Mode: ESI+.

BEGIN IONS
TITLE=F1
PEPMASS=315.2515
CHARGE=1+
121.1002 31 C9H13+
141.1257 69 C9H17O+
142.1284 14
233.2247 17 C17H29+ loss of CH6O4
251.2347 24 C17H31O+ loss of CH2O2 + H2O
255.2297 24 C16H31O2+ loss of C2H4O2
279.2302 100 C18H31O2+ loss of 2 H2O
280.2317 23
297.2405 42 C18H33O3+ loss of H2O
313.2733 36
END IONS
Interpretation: Ion C18H35O4+, likely [M+H]+ of C18H34O4; structure open. Confidence 0.98. Eluted at 350 s.

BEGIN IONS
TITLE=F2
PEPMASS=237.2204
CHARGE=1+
81.0690 7 C6H9+
83.0855 7 C6H11+
97.0984 8 C7H13+
107.0852 5 C8H11+
135.1151 6 C10H15+
151.1454 10 C11H19+ loss of C5H10O
181.1537 5
219.2089 40 C16H27+ loss of H2O
220.2113 14
237.2217 100 C16H29O+ (precursor)
END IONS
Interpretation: Ion formula C16H29O+; adduct and structure open. Confidence 1.00. Eluted at 350 s.
Structure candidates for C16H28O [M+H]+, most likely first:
- Ambroxide, CC1(C)CCCC2(C)C1CCC1(C)OCCC12 0.10
- none of these 0.90

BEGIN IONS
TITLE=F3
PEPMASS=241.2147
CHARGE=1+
81.0682 18 C6H9+
95.0826 12
99.0804 9 C6H11O+
123.1133 14
141.1263 99 C9H17O+
142.1304 11
159.1349 10 C9H19O2+ loss of C6H10
205.1930 31 C15H25+ loss of 2 H2O
223.2035 100 C15H27O+ loss of H2O
224.2121 11
END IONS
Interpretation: Ion C15H29O2+, likely [M+H]+ of C15H28O2; structure open. Confidence 0.93. Eluted at 371 s.

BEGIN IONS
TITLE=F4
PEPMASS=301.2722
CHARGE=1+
95.0822 32
109.0992 30 C8H13+
111.1146 29 C8H15+
135.1158 53 C10H15+
153.1273 46 C10H17O+
163.1467 33 C12H19+
247.2403 53 C18H31+ loss of 3 H2O
265.2496 100 C18H33O+ loss of 2 H2O
283.2626 67 C18H35O2+ loss of H2O
284.2946 34
END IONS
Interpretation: Level 3: related to the [M+H]+ ion of Methyl 12-hydroxyoctadecanoate, CCCCCCC(O)CCCCCCCCCCC(=O)OC, with -CH2 (-14.0157 Da). Formula C18H36O3, [M+H]+. Treat the relationship as a lead only. Eluted at 390 s.

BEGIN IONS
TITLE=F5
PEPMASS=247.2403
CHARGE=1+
81.0685 6 C6H9+
93.0689 7 C7H9+
95.0839 6 C7H11+
107.0843 6 C8H11+
109.0995 5 C8H13+
121.0995 14 C9H13+
135.1158 16 C10H15+
149.1303 11 C11H17+ loss of C7H14
163.1465 11 C12H19+ loss of C6H12
247.2407 100 C18H31+ (precursor)
END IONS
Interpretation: Ion formula C18H31+; adduct and structure open. Confidence 1.00. Eluted at 391 s.

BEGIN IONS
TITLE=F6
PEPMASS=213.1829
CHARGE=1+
83.0841 32 C6H11+
97.1012 33 C7H13+
121.0999 40
125.0978 19
135.1143 24 C10H15+ loss of C3H10O2
139.1085 46
153.1286 21
177.1605 100 C13H21+ loss of 2 H2O
195.1734 73 C13H23O+ loss of H2O
196.1747 25
END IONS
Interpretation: Ion formula C13H25O2+; adduct and structure open. Confidence 0.99. Eluted at 391 s.

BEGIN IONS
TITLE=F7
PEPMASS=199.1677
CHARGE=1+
81.0676 14 C6H9+
83.0844 28 C6H11+
93.0670 12
97.0993 31 C7H13+
107.0838 20 C8H11+ loss of C4H12O2
111.0761 17
125.0943 26 C8H13O+ loss of C4H10O
139.1476 28 C10H19+ loss of C2H4O2
163.1457 100 C12H19+ loss of 2 H2O
181.1572 72 C12H21O+ loss of H2O
END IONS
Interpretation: Ion formula C12H23O2+; adduct and structure open. Confidence 1.00. Eluted at 391 s.

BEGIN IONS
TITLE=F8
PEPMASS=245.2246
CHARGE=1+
81.0692 7 C6H9+
91.0524 7 C7H7+
107.0818 5
119.0844 10 C9H11+
121.1000 6 C9H13+
133.1009 17 C10H13+
147.1163 8 C11H15+ loss of C7H14
148.1159 6
175.1504 6
245.2245 100 C18H29+ (precursor)
END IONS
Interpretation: Ion formula C18H29+; adduct and structure open. Confidence 1.00. Eluted at 401 s.
Structure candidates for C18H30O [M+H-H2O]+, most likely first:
- octadeca-7,9,12,15-tetraen-6-ol, CCC=CCC=CCC=CC=CC(O)CCCCC 0.30
- octadeca-6,10,12,15-tetraen-9-ol, CCC=CCC=CC=CC(O)CC=CCCCCC 0.19
- octadeca-4,6,9,12-tetraen-3-ol, CCCCCC=CCC=CCC=CC=CC(O)CC 0.08
- octadeca-3,5,9,12-tetraen-7-ol, CCC=CC=CC(O)CC=CCC=CCCCCC 0.04
- none of these 0.39

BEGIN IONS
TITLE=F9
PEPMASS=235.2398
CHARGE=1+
81.0681 23 C6H9+
83.0846 4 C6H11+
95.0834 32 C7H11+
109.1007 36 C8H13+
110.0997 4
123.1150 28 C9H15+
124.1159 4
137.1297 10 C10H17+ loss of C7H14
177.1656 5
235.2395 100 C17H31+ (precursor)
END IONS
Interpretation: Ion formula C17H31+; adduct and structure open. Confidence 1.00. Eluted at 402 s.

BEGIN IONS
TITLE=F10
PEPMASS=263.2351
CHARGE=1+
81.0688 10 C6H9+
95.0843 6 C7H11+
107.0835 13 C8H11+
119.0823 8
141.1263 7 C9H17O+
147.1146 7 C11H15+
175.1451 6 C13H19+ loss of C5H12O
245.2258 35 C18H29+ loss of H2O
246.2304 9
263.2351 100 C18H31O+ (precursor)
END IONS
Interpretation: Ion formula C18H31O+; adduct and structure open. Confidence 1.00. Eluted at 402 s.

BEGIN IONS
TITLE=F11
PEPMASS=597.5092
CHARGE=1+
123.1152 2
141.1261 7 C9H17O+
245.2248 3
253.2515 6 C17H33O+
263.2356 5 C18H31O+
281.2463 18 C18H33O2+
282.2491 4
299.2569 100 C18H35O3+
300.2603 19
301.2631 2
END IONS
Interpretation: Ion formula C36H69O6+; adduct and structure open. Confidence 1.00. Eluted at 403 s.

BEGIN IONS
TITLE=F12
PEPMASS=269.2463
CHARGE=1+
81.0682 8 C6H9+
83.0859 4 C6H11+
95.0836 4 C7H11+
109.0988 5 C8H13+
111.1151 4 C8H15+
123.1152 8 C9H15+
135.1163 4 C10H15+
141.1272 10 C9H17O+
251.2370 8 C17H31O+ loss of H2O
269.2466 100 C17H33O2+ (precursor)
END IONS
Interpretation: Ion formula C17H33O2+; adduct and structure open. Confidence 1.00. Eluted at 405 s.

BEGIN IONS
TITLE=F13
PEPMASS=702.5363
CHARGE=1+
85.1006 5 C6H13+
89.0583 24 C4H9O2+
133.0846 21 C6H13O3+
177.1103 11 C8H17O4+
183.2096 4 C13H27+
271.2613 3 C17H35O2+
315.2881 3 C19H39O3+
685.5125 12
686.5045 6 C34H72NO12+ loss of CH4
702.5380 100
END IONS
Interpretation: Ion formula C35H76NO12+; adduct and structure open. Class: Organooxygen compounds. Confidence 0.98. Eluted at 412 s.

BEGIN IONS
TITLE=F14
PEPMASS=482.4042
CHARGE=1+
85.1002 5 C6H13+
89.0574 31
133.0836 22
177.1099 14
271.2626 5
283.1718 21 C12H27O7+
315.2903 3
465.3770 100 C25H53O7+ loss of NH3
466.3824 24
482.4054 34 C25H56NO7+ (precursor)
END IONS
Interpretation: Ion C25H56NO7+, likely [M+NH4]+ of C25H52O7; structure open. Class: Organooxygen compounds. Confidence 0.90. Eluted at 419 s.
Structure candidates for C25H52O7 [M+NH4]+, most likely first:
- CCCCCCCCCCCCCOCCOCCOCCOCCOCCOCCO 0.33
- CC(C)CCCCCCCCCCOCCOCCOCCOCCOCCOCCO 0.15
- none of these 0.52

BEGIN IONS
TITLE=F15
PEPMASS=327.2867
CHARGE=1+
97.0994 12 C7H13+
111.1156 9 C8H15+
125.1298 14 C9H17+
141.1261 9 C9H17O+
161.1298 10 C12H17+
208.2091 9
263.2702 12 C19H35+ loss of CH2O2 + H2O
273.2589 16
309.2744 18 C20H37O2+ loss of H2O
327.2872 100 C20H39O3+ (precursor)
END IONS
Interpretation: Ion formula C20H39O3+; adduct and structure open. Confidence 0.93. Eluted at 431 s.

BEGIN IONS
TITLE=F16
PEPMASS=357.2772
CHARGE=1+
133.1031 8
135.1157 13 C10H15+
147.1154 8 C11H15+
149.1328 9 C11H17+
159.1160 8 C12H15+
163.1453 11 C12H19+
195.1427 7
247.1785 10
261.1822 7 C17H25O2+ loss of C7H12
357.2757 100 C24H37O2+ (precursor)
END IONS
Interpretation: Ion formula C24H37O2+; adduct and structure open. Confidence 0.91. Eluted at 584 s.

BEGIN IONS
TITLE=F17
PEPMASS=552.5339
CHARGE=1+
121.0996 7 C9H13+
252.2641 19 C17H34N+
270.2758 45 C17H36NO+
282.2812 8
285.2715 7
288.2852 14 C17H38NO2+
534.5219 49 C35H68NO2+ loss of H2O
535.5248 33
550.6333 8
552.5361 100 C35H70NO3+ (precursor)
END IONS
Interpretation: Ion C35H70NO3+, likely [M+H]+ of C35H69NO3; structure open. Confidence 0.92. Eluted at 592 s.

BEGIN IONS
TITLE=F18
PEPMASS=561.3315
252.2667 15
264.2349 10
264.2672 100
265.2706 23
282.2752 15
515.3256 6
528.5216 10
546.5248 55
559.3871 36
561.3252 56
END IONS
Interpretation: No confident match or formula. Eluted at 604 s.

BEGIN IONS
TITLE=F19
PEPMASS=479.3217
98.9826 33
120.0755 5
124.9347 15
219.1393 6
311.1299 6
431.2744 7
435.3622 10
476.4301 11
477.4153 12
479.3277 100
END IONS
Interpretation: No annotation. Eluted at 605 s.

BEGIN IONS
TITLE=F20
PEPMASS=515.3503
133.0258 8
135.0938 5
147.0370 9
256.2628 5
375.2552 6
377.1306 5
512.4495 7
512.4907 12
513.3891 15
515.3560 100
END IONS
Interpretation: Unassigned. Eluted at 608 s.

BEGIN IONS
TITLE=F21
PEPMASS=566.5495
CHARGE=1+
109.0961 8
266.2802 23 C18H36N+
284.2930 33 C18H38NO+
285.2960 11
302.3052 12 C18H40NO2+
547.5287 10
548.5397 85 C36H70NO2+ loss of H2O
549.5377 18
564.3293 9
566.5460 100 C36H72NO3+ (precursor)
END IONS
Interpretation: Ion formula C36H72NO3+; adduct and structure open. Confidence 0.99. Eluted at 611 s.

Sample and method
Sample origin: Homo sapiens
Instrument: maXis impact HD
Study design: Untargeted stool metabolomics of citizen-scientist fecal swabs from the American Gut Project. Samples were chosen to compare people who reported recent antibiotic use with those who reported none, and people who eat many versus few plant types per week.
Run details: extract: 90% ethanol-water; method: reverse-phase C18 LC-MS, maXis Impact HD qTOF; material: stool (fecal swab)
Dataset: American Gut Phase 1 - Metabolomics
